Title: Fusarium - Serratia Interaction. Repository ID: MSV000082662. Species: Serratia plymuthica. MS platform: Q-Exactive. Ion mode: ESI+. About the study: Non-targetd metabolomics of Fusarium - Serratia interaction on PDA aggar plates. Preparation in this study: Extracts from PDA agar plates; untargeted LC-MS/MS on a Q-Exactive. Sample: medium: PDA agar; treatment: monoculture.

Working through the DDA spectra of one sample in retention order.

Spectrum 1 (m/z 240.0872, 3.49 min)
212.0919 999 C10H14NO4+ (loss of CO)
166.0864 658 C9H12NO2+ (loss of C2H2O3)
162.0914 485 C10H12NO+ (loss of CH2O4)
240.0869 454 precursor
144.0809 421 C10H10N+ (loss of CH4O5)
195.1228 300
176.1070 240
120.0809 225 C8H10N+ (loss of C3H4O5)
208.0970 225
222.1127 219
89.0598 123 C4H9O2+ (loss of C7H5NO3)
134.0965 96 C9H12N+ (loss of C2H2O5)
133.0861 93
130.0500 84 C5H8NO3+ (loss of C6H6O2)
194.0447 71 C9H8NO4+ (loss of C2H6O)
84.0446 66 C4H6NO+ (loss of C7H8O4)
194.0815 59 C10H12NO3+ (loss of CH2O2)
105.0698 52 C8H9+ (loss of C3H5NO5)
-> Ion formula C11H14NO5+; adduct and structure open. (p = 0.99)

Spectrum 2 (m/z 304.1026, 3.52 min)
212.0918 999 C10H14NO4+ (loss of C2H4O4)
240.0870 515 C11H14NO5+ (loss of CH2O2 + H2O)
184.0970 449 C9H14NO3+ (loss of C3H4O5)
180.0657 379 C9H10NO3+ (loss of C3H8O5)
152.0707 256 C8H10NO2+ (loss of C4H8O6)
208.0607 209 C10H10NO4+ (loss of C2H8O4)
138.0552 129 C7H8NO2+ (loss of C5H10O6)
158.0811 100 C7H12NO3+ (loss of C5H6O5)
166.0497 97 C8H8NO3+ (loss of C4H10O5)
124.0756 85 C7H10NO+ (loss of C5H8O7)
107.0496 84 C7H7O+ (loss of C5H11NO7)
194.0445 78 C9H8NO4+ (loss of C3H10O4)
226.0714 71 C10H12NO5+ (loss of C2H6O3)
86.0964 68 C5H12N+
170.0813 66 C8H12NO3+ (loss of C4H6O5)
198.0766 60 C9H12NO4+ (loss of C3H6O4)
140.0707 58 C7H10NO2+ (loss of C5H8O6)
110.0600 56 C6H8NO+ (loss of C6H10O7)
-> Formula only (level 4): ion C12H18NO8+; adduct uncertain.

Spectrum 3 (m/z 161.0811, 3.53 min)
111.0441 999 C6H7O2+ (loss of CH6O2)
129.0546 806 C6H9O3+ (loss of CH4O)
83.0493 509 C5H7O+ (loss of C2H6O3)
143.0703 410 C7H11O3+ (loss of H2O)
101.0597 307 C5H9O2+ (loss of C2H4O2)
118.0281 112
87.0441 53 C4H7O2+ (loss of C3H6O2)
127.0334 50
-> Likely formula C7H12O4 ([M+H]+, ion C7H13O4+). (p = 1.00).
Chance of each structure for C7H12O4 [M+H]+: Methyl hexanedioate, COC(=O)CCCCC(=O)O, p=20% | pimelic acid, O=C(O)CCCCCC(=O)O, p=5% | something else, p=75%

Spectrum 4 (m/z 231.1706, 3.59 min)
86.0966 999 C5H12N+ (loss of C6H11NO3)
132.1019 825 C6H14NO2+ (loss of C5H9NO)
231.1706 543 precursor
185.1649 349 C10H21N2O+ (loss of CH2O2)
130.0499 139 C5H8NO3+ (loss of C6H15N)
189.0337 78
175.0181 73
147.0766 56 C5H11N2O3+ (loss of C6H12)
149.1076 41 C9H13N2+ (loss of C2H10O3)
129.0658 38
185.0913 37
84.0446 34
213.1600 22
-> Likely formula C11H22N2O3 ([M+H]+, ion C11H23N2O3+). (p = 0.97).
Chance of each structure for C11H22N2O3 [M+H]+: Valylleucine, CC(C)CC(NC(=O)C(N)C(C)C)C(=O)O, p=25% | ValylIsoleucine, CCC(C)C(NC(=O)C(N)C(C)C)C(=O)O, p=17% | something else, p=58%

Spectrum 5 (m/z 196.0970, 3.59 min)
136.0758 999 C8H10NO+ tyrosine immonium
137.0598 440 C8H9O2+ (loss of C2H5NO)
179.0704 290 C10H11O3+ (loss of NH3)
119.0492 173 C8H7O+ (loss of C2H7NO2)
147.0441 131 C9H7O2+ (loss of CH7NO)
91.0543 71 C7H7+ benzyl/tropylium
196.0967 70 precursor
164.0708 51
-> C10H13NO3, seen as [M+H]+. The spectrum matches Tyrosine methyl ester, COC(=O)C(N)Cc1ccc(O)cc1 (MSI level 2).
